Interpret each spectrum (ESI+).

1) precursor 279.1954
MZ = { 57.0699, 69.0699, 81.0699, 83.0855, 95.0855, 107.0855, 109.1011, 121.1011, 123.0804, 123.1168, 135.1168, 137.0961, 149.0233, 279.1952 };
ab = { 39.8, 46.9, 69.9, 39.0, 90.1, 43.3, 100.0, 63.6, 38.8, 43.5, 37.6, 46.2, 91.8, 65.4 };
annotation = ["C4H9+", "C5H9+", "C6H9+ (C11H18O3 lost)", "C6H11+ (C11H16O3 lost)", "C7H11+ (C10H16O3 lost)", "C8H11+ (C9H16O3 lost)", "C8H13+ (C9H14O3 lost)", "", "", "C9H15+ (C8H12O3 lost)", "C10H15+ (C7H12O3 lost)", "C9H13O+ (C8H14O2 lost)", "", "precursor"]
Interpretation: The ion is C17H27O3+. Estimated probability 0.99. RT = 617 s

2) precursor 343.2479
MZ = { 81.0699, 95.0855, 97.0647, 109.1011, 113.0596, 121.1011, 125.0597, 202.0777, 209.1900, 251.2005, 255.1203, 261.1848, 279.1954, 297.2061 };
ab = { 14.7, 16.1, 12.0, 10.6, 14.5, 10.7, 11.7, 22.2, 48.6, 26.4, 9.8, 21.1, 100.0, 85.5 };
annotation = ["C6H9+", "C7H11+", "C6H9O+", "C8H13+", "C6H9O2+", "", "C7H9O2+", "", "C14H25O+ (C5H10O4 lost)", "C16H27O2+ (C3H8O3 lost)", "", "C17H25O2+ (C2H10O3 lost)", "C17H27O3+ (C2H8O2 lost)", "C17H29O4+ (C2H6O lost)"]
Interpretation: Ion C19H35O5+, likely [M+H]+ of C19H34O5; structure open. Estimated probability 0.92. RT = 616 s

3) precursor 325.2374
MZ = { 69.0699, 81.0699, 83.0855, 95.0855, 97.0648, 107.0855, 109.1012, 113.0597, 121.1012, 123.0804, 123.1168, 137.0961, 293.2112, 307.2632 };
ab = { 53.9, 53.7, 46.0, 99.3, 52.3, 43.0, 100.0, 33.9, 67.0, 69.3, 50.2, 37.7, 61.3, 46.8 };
annotation = ["C5H9+", "C6H9+", "C6H11+", "C7H11+", "C6H9O+", "C8H11+", "C8H13+", "C6H9O2+", "", "", "C9H15+", "C9H13O+ (C10H20O3 lost)", "C18H29O3+ (CH4O lost)", ""]
Interpretation: The ion is C19H33O4+. Estimated probability 1.00. RT = 627 s

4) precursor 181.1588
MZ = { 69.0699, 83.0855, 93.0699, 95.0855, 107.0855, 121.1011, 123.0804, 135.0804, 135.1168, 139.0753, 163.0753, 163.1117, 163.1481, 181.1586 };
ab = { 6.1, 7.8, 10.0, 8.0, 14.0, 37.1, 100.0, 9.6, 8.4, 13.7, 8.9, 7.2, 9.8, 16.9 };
annotation = ["C5H9+ (C7H12O lost)", "C6H11+ (C6H10O lost)", "C7H9+ (C5H12O lost)", "C7H11+ (C5H10O lost)", "C8H11+ (C4H10O lost)", "", "", "", "C10H15+ (C2H6O lost)", "", "", "", "C12H19+ (H2O lost)", "precursor"]
Interpretation: The ion is C12H21O+. Estimated probability 1.00. RT = 622 s

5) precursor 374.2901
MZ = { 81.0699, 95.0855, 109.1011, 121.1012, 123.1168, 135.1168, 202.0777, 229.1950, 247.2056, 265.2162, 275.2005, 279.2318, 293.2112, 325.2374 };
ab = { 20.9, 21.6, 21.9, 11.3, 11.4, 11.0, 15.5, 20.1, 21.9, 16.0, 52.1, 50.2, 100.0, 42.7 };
annotation = ["C6H9+", "C7H11+", "C8H13+", "", "C9H15+", "C10H15+", "", "C17H25+ (C3H15NO5 lost)", "C17H27O+ (C3H13NO4 lost)", "C17H29O2+ (C3H11NO3 lost)", "C18H27O2+ (C2H13NO3 lost)", "C18H31O2+ (C2H9NO3 lost)", "C18H29O3+ (C2H11NO2 lost)", "C19H33O4+ (CH7NO lost)"]
Interpretation: Ion C20H40NO5+, likely [M+NH4]+ of C20H36O5; structure open. Estimated probability 0.97. RT = 619 s

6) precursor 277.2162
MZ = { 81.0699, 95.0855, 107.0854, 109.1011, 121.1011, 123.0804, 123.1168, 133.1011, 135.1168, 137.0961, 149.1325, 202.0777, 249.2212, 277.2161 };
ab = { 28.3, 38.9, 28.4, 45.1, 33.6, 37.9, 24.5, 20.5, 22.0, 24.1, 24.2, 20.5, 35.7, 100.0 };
annotation = ["C6H9+ (C12H20O2 lost)", "C7H11+ (C11H18O2 lost)", "C8H11+ (C10H18O2 lost)", "C8H13+ (C10H16O2 lost)", "", "", "C9H15+ (C9H14O2 lost)", "C10H13+ (C8H16O2 lost)", "C10H15+ (C8H14O2 lost)", "C9H13O+ (C9H16O lost)", "C11H17+ (C7H12O2 lost)", "", "C17H29O+ (CO lost)", "precursor"]
Interpretation: The ion is C18H29O2+. Estimated probability 1.00. RT = 629 s

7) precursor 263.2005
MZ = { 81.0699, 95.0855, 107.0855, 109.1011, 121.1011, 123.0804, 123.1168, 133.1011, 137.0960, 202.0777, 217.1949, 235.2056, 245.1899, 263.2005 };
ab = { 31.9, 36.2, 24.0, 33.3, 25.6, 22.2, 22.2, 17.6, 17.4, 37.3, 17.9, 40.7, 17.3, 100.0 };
annotation = ["C6H9+ (C11H18O2 lost)", "C7H11+ (C10H16O2 lost)", "C8H11+ (C9H16O2 lost)", "C8H13+ (C9H14O2 lost)", "", "", "C9H15+ (C8H12O2 lost)", "C10H13+ (C7H14O2 lost)", "C9H13O+ (C8H14O lost)", "", "C16H25+ (CH2O2 lost)", "C16H27O+ (CO lost)", "C17H25O+ (H2O lost)", "precursor"]
Interpretation: The ion is C17H27O2+. Estimated probability 1.00. RT = 612 s

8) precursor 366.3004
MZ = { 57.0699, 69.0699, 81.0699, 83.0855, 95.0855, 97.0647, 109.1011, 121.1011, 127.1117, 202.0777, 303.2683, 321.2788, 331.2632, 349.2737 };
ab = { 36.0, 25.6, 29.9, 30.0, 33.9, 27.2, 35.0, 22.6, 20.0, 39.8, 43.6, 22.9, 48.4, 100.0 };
annotation = ["C4H9+", "C5H9+", "C6H9+", "C6H11+", "C7H11+", "C6H9O+", "C8H13+", "", "C8H15O+", "", "C21H35O+ (CH5NO2 lost)", "C21H37O2+ (CH3NO lost)", "C22H35O2+ (H2O + NH3 lost)", "C22H37O3+ (NH3 lost)"]
Interpretation: The ion is C22H40NO3+. Estimated probability 1.00. RT = 613 s

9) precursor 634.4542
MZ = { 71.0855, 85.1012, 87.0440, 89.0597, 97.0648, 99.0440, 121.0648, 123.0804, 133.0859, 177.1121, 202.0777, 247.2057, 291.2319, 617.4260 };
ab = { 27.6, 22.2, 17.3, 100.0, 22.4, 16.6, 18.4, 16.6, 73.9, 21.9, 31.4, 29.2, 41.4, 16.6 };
annotation = ["C5H11+", "C6H13+", "C4H7O2+", "C4H9O2+", "C6H9O+", "C5H7O2+", "C8H9O+", "", "C6H13O3+", "C8H17O4+", "", "C17H27O+", "C19H31O2+", "C33H61O10+ (NH3 lost)"]
Interpretation: The ion is C33H64NO10+. Estimated probability 1.00. RT = 618 s

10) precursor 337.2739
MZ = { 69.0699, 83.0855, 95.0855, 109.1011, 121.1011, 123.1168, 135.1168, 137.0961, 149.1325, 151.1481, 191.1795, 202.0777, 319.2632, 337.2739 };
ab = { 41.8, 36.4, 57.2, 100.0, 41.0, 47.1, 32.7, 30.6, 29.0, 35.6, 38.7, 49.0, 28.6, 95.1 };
annotation = ["C5H9+", "C6H11+", "C7H11+", "C8H13+", "", "C9H15+", "C10H15+", "C9H13O+", "C11H17+ (C10H20O3 lost)", "C11H19+ (C10H18O3 lost)", "C14H23+ (C7H14O3 lost)", "", "C21H35O2+ (H2O lost)", "precursor"]
Interpretation: The ion is C21H37O3+. Estimated probability 0.98. RT = 622 s

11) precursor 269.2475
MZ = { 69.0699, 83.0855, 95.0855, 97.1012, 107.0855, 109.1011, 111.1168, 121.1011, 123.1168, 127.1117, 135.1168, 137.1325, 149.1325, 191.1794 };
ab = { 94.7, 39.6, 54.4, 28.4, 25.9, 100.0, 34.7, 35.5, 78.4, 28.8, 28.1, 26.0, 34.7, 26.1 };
annotation = ["C5H9+", "C6H11+ (C11H22O2 lost)", "C7H11+ (C10H22O2 lost)", "C7H13+ (C10H20O2 lost)", "C8H11+ (C9H22O2 lost)", "C8H13+ (C9H20O2 lost)", "C8H15+ (C9H18O2 lost)", "", "C9H15+ (C8H18O2 lost)", "C8H15O+ (C9H18O lost)", "C10H15+ (C7H18O2 lost)", "C10H17+ (C7H16O2 lost)", "", "C14H23+ (C3H10O2 lost)"]
Interpretation: Ion C17H33O2+, likely [M+H]+ of C17H32O2; structure open. Estimated probability 0.84. RT = 615 s.
Candidates for C17H32O2 [M+H]+, with the chance of each: CC(O)CC1C(C)(O)CCC2C(C)(C)CCCC21C: 0.16 | something else: 0.84

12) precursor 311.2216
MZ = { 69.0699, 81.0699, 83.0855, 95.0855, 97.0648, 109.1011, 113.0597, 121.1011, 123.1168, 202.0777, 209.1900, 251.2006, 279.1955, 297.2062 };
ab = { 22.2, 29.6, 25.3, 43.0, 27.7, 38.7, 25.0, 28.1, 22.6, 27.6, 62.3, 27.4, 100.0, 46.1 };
annotation = ["C5H9+", "C6H9+", "C6H11+", "C7H11+", "C6H9O+", "C8H13+", "C6H9O2+ (C12H22O2 lost)", "", "C9H15+ (C9H16O4 lost)", "", "C14H25O+ (C4H6O3 lost)", "C16H27O2+ (C2H4O2 lost)", "C17H27O3+ (CH4O lost)", "C17H29O4+ (CH2 lost)"]
Interpretation: The ion is C18H31O4+. Estimated probability 1.00. RT = 616 s

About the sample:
MS platform: Orbitrap Exploris 120
Study design: Interlaboratory LC-MS comparison of marine dissolved organic matter and algal extracts. Samples include an algal extract, a marine DOM sample, and mixtures of the two at different ratios, measured in triplicate with blanks and QC.
Preparation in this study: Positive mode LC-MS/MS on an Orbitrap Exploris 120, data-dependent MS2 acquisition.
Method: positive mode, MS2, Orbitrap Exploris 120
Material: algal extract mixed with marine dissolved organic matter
Project: DOM Interlab LCMS Study - Lab 19
